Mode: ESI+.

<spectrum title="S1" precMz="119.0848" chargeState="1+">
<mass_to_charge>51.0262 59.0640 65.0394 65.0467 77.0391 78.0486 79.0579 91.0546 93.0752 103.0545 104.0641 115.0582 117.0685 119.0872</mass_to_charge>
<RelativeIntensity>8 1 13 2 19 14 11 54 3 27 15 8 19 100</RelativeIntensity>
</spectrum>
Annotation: Ion formula C9H11+; adduct and structure open. Class: Benzene and substituted derivatives. RT 0.6 min.
Assigned peaks: m/z 65.0394 C5H5+ (loss of C4H6); m/z 77.0391 C6H5+ (loss of C3H6); m/z 91.0546 C7H7+ (loss of C2H4); m/z 103.0545 C8H7+ (loss of CH4); m/z 119.0872 C9H11+ (precursor)

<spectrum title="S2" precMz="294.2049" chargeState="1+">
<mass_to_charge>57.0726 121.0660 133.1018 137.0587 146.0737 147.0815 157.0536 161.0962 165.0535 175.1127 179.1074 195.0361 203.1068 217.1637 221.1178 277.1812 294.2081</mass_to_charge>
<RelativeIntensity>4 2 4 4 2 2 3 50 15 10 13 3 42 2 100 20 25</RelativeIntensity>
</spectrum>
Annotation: Ion formula C17H28NO3+; adduct and structure open. Class: Benzene and substituted derivatives. RT 1.0 min.
Assigned peaks: m/z 161.0962 C11H13O+; m/z 175.1127 C12H15O+; m/z 179.1074 C11H15O2+; m/z 221.1178 C13H17O3+ (loss of C4H11N); m/z 277.1812 C17H25O3+ (loss of NH3); m/z 294.2081 C17H28NO3+ (precursor)

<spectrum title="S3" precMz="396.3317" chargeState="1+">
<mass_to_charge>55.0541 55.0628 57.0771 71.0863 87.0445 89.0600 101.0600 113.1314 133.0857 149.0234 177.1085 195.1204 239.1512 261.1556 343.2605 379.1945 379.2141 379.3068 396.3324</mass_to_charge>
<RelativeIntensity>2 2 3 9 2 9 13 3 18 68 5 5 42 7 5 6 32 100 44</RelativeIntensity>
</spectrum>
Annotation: Ion C20H46NO6+, likely [M+NH4]+ of C20H42O6; structure open. Class: Organooxygen compounds. RT 1.2 min.
Possible structures for C20H42O6 [M+NH4]+ (probability): 2-[2-[2-[2-(2-decoxyethoxy)ethoxy]ethoxy]ethoxy]ethanol, CCCCCCCCCCOCCOCCOCCOCCOCCO, p=0.38; CCCCCCC(C)CCOCCOCCOCCOCCOCCO, p=0.10; something else, p=0.52
Assigned peaks: m/z 71.0863 C5H11+; m/z 89.0600 C4H9O2+; m/z 101.0600 C5H9O2+; m/z 133.0857 C6H13O3+; m/z 239.1512 C10H23O6+; m/z 379.3068 C20H43O6+ (loss of NH3); m/z 396.3324 C20H46NO6+ (precursor)

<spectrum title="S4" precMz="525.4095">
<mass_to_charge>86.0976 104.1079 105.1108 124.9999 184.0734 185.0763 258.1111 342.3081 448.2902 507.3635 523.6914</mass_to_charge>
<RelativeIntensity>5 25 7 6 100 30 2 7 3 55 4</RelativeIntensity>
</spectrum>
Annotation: No confident match or formula. RT 2.5 min.

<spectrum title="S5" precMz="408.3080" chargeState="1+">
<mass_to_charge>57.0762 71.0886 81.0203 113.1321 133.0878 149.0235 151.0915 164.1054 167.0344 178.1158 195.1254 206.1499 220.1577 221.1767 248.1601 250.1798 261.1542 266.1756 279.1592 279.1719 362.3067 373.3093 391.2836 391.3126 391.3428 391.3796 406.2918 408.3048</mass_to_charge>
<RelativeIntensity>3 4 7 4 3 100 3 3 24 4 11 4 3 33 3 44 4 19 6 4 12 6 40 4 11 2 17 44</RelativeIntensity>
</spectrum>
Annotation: Ion formula C24H42NO4+; adduct and structure open. Class: Benzene and substituted derivatives. RT 3.1 min.
Assigned peaks: m/z 113.1321 C8H17+; m/z 149.0235 C8H5O3+; m/z 167.0344 C8H7O4+; m/z 195.1254 C11H17NO2+•; m/z 221.1767 C11H25O4+; m/z 250.1798 C15H24NO2+; m/z 266.1756 C15H24NO3+; m/z 279.1592 C16H23O4+; m/z 362.3067 C23H40NO2+ (loss of CH2O2); m/z 391.2836 C24H39O4+ (loss of NH3)

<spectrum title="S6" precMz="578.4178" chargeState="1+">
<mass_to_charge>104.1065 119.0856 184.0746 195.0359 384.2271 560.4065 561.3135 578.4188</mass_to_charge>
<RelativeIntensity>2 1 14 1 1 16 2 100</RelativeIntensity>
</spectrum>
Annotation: LPC 22:1, C30H60NO7P, [M+H]+; lysophosphatidylcholine by its class-specific fragments. RT 3.5 min.
Assigned peaks: m/z 104.1065 C5H14NO+; m/z 119.0856 C9H11+; m/z 184.0746 C5H15NO4P+; m/z 560.4065 C30H59NO6P+ (loss of H2O); m/z 578.4188 C30H61NO7P+ (precursor)

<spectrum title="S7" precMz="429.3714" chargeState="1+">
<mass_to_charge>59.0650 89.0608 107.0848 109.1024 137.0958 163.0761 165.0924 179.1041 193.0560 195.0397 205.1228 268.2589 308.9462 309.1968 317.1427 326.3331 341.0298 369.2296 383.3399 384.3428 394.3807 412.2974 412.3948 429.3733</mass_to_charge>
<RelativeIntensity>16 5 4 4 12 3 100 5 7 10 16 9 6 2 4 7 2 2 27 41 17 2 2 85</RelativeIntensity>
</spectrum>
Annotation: Ion formula C29H49O2+; adduct and structure open. RT 3.7 min.
Assigned peaks: m/z 137.0958 C9H13O+; m/z 165.0924 C10H13O2+; m/z 205.1228 C13H17O2+; m/z 429.3733 C29H49O2+ (precursor)

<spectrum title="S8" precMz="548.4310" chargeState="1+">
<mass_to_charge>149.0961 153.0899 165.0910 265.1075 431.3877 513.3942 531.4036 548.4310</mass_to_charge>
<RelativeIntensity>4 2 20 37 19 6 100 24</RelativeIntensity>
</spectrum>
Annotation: vitamin e succinate, Cc1c(C)c2c(c(C)c1OC(=O)CCC(=O)O)CCC(C)(CCCC(C)CCCC(C)CCCC(C)C)O2 or a close isomer (C33H54O5, [M+NH4]+). Class: Prenol lipids. RT 4.6 min.
Possible structures for C33H54O5 [M+NH4]+ (probability): vitamin e succinate, Cc1c(C)c2c(c(C)c1OC(=O)CCC(=O)O)CCC(C)(CCCC(C)CCCC(C)CCCC(C)C)O2, p=0.91; something else, p=0.09
Assigned peaks: m/z 165.0910 C10H13O2+; m/z 265.1075 C14H17O5+; m/z 431.3877 C29H51O2+; m/z 513.3942 C33H53O4+ (loss of H2O + NH3); m/z 531.4036 C33H55O5+ (loss of NH3); m/z 548.4310 C33H58NO5+ (precursor)

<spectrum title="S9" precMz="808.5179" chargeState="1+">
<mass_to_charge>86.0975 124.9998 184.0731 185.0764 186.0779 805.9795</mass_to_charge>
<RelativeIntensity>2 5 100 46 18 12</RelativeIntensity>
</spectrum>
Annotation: [M+H]+ of PS 38:6, C44H74NO10P. RT 6.2 min.
Assigned peaks: m/z 124.9998 C2H6O4P+; m/z 184.0731 C5H15NO4P+

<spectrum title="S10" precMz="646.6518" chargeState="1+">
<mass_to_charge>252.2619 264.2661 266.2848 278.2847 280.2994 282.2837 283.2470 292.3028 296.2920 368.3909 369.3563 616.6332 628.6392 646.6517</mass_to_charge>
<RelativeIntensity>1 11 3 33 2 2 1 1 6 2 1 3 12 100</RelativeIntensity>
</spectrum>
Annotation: Ion C43H84NO2+, likely [M+H-H2O]+ of C43H85NO3; structure open. Class: Sphingolipids. RT 9.1 min.
Assigned peaks: m/z 266.2848 C18H36N+; m/z 278.2847 C19H36N+; m/z 280.2994 C19H38N+; m/z 368.3909 C24H50NO+; m/z 628.6392 C43H82NO+ (loss of H2O); m/z 646.6517 C43H84NO2+ (precursor)

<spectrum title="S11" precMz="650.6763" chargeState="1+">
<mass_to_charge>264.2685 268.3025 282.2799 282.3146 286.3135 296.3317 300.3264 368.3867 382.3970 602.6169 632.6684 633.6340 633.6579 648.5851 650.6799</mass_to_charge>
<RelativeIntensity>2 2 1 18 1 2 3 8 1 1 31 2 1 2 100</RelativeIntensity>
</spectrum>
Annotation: Ion C43H88NO2+, likely [M+H]+ of C43H87NO2; structure open. Class: Sphingolipids. RT 9.5 min.
Possible structures for C43H87NO2 [M+H]+ (probability): CCCCCCCCCCCCCCCCCCCCCCCC(=O)NC(CC)C(O)CCCCCCCCCCCCCCC (in silico), p=0.08; CCCCCCCCCCCCCCCCCCCCCCCC(=O)NC(C)C(O)CCCCCCCCCCCCCCCC (in silico), p=0.07; something else, p=0.85
Assigned peaks: m/z 264.2685 C18H34N+; m/z 268.3025 C18H38N+; m/z 282.3146 C19H40N+; m/z 296.3317 C20H42N+; m/z 300.3264 C19H42NO+; m/z 632.6684 C43H86NO+ (loss of H2O); m/z 650.6799 C43H88NO2+ (precursor)

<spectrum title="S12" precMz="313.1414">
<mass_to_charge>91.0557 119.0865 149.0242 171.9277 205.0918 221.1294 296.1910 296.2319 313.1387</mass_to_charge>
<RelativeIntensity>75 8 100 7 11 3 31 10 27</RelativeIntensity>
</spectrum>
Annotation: Unassigned. RT 9.6 min.

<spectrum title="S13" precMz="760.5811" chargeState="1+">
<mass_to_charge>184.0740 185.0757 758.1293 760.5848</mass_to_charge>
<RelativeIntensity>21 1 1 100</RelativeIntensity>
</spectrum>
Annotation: Ion C42H83NO8P+, likely [M+H]+ of C42H82NO8P; structure open. Class: Glycerophospholipids. RT 9.8 min.
Assigned peaks: m/z 184.0740 C5H15NO4P+; m/z 760.5848 C42H83NO8P+ (precursor)

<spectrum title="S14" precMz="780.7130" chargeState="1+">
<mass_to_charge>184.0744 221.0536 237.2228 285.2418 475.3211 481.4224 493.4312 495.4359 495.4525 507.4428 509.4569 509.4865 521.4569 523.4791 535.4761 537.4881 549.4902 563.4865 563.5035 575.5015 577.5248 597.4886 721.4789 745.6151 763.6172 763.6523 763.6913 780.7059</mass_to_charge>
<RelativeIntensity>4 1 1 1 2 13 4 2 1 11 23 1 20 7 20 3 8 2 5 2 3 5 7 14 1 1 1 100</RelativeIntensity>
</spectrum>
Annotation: Ion formula probably C48H94NO6+. RT 9.9 min.
Assigned peaks: m/z 184.0744 C9H12O4+•; m/z 237.2228 C16H29O+; m/z 285.2418 C17H33O3+; m/z 507.4428 C32H59O4+; m/z 509.4569 C32H61O4+; m/z 521.4569 C33H61O4+; m/z 535.4761 C34H63O4+; m/z 537.4881 C34H65O4+; m/z 549.4902 C35H65O4+; m/z 563.5035 C36H67O4+; m/z 577.5248 C37H69O4+; m/z 780.7059 C48H94NO6+ (precursor)

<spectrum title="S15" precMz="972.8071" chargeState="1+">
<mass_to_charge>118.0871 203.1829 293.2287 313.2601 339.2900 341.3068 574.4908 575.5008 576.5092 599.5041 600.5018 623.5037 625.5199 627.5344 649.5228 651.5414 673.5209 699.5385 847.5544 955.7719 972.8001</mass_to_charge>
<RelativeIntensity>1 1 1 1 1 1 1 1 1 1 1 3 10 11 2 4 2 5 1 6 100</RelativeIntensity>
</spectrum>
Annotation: Ion formula C63H106NO6+; adduct and structure open. Class: Glycerolipids. RT 10.3 min.
Assigned peaks: m/z 293.2287 C22H29+; m/z 339.2900 C21H39O3+; m/z 341.3068 C21H41O3+; m/z 576.5092 C37H68O4+•; m/z 599.5041 C39H67O4+; m/z 600.5018 C38H66NO4+; m/z 623.5037 C41H67O4+; m/z 625.5199 C41H69O4+; m/z 627.5344 C41H71O4+; m/z 649.5228 C43H69O4+; m/z 673.5209 C45H69O4+; m/z 699.5385 C47H71O4+; m/z 955.7719 C63H103O6+ (loss of NH3); m/z 972.8001 C63H106NO6+ (precursor)

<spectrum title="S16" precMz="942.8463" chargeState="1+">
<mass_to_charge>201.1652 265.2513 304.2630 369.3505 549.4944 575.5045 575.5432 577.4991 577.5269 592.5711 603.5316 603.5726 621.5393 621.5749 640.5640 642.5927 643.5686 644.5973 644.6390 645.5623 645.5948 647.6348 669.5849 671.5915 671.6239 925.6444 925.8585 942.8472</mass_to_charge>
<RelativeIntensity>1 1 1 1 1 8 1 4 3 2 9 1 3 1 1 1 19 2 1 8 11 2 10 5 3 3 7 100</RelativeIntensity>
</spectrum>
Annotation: Ion formula C60H112NO6+; adduct and structure open. Class: Glycerolipids. RT 11.2 min.
Assigned peaks: m/z 201.1652 C15H21+; m/z 304.2630 C20H34NO+; m/z 369.3505 C27H45+; m/z 575.5045 C37H67O4+; m/z 575.5432 C38H71O3+; m/z 592.5711 C38H74NO3+; m/z 603.5726 C40H75O3+; m/z 643.5686 C42H75O4+; m/z 644.6390 C43H82NO2+; m/z 647.6348 C43H83O3+; m/z 669.5849 C44H77O4+; m/z 671.5915 C43H77NO4+•; m/z 942.8472 C60H112NO6+ (precursor)

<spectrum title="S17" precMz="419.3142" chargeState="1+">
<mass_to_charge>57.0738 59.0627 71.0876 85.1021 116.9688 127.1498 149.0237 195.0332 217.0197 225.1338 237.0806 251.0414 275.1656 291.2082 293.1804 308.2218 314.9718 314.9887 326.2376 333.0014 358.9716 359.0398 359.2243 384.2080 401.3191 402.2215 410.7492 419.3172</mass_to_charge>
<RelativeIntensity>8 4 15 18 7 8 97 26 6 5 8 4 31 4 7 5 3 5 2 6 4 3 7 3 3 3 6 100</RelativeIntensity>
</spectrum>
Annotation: Ion C26H43O4+, likely [M+H]+ of C26H42O4; structure open. Class: Benzene and substituted derivatives. RT 11.2 min.
Possible structures for C26H42O4 [M+H]+ (probability): Diisononyl phthalate, CC(C)CCCCCCOC(=O)c1ccccc1C(=O)OCCCCCCC(C)C, p=0.28; bis(4,5-dimethylheptyl) benzene-1,2-dicarboxylate, CCC(C)C(C)CCCOC(=O)c1ccccc1C(=O)OCCCC(C)C(C)CC, p=0.07; bis(4,6-dimethylheptyl) benzene-1,2-dicarboxylate, CC(C)CC(C)CCCOC(=O)c1ccccc1C(=O)OCCCC(C)CC(C)C, p=0.07; CCCCC(C)CCCOC(=O)c1ccccc1C(=O)OCCCCCCC(C)C, p=0.07; bis(4,5,5-trimethylhexyl) benzene-1,2-dicarboxylate, CC(CCCOC(=O)c1ccccc1C(=O)OCCCC(C)C(C)(C)C)C(C)(C)C, p=0.05; something else, p=0.46
Assigned peaks: m/z 85.1021 C6H13+; m/z 149.0237 C8H5O3+; m/z 275.1656 C17H23O3+; m/z 419.3172 C26H43O4+ (precursor)

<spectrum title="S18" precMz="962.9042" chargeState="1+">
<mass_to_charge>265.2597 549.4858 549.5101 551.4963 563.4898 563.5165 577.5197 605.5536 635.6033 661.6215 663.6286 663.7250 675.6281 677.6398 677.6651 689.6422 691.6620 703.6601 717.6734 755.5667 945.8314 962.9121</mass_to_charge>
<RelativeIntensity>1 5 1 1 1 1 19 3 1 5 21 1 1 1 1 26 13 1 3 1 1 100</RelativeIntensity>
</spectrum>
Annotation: Ion formula probably C61H120NO6+. RT 11.6 min.
Assigned peaks: m/z 549.4858 C35H65O4+; m/z 577.5197 C37H69O4+; m/z 605.5536 C39H73O4+; m/z 663.6286 C43H83O4+; m/z 675.6281 C44H83O4+; m/z 689.6422 C45H85O4+; m/z 691.6620 C45H87O4+; m/z 703.6601 C46H87O4+; m/z 717.6734 C47H89O4+; m/z 962.9121 C61H120NO6+ (precursor)

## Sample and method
Organism: Homo sapiens
Sample metadata: treatment: aromatase inhibitor therapy; time: 3 months; material: serum; method: positive mode; clinical group: no significant arthralgia, stayed on therapy
Data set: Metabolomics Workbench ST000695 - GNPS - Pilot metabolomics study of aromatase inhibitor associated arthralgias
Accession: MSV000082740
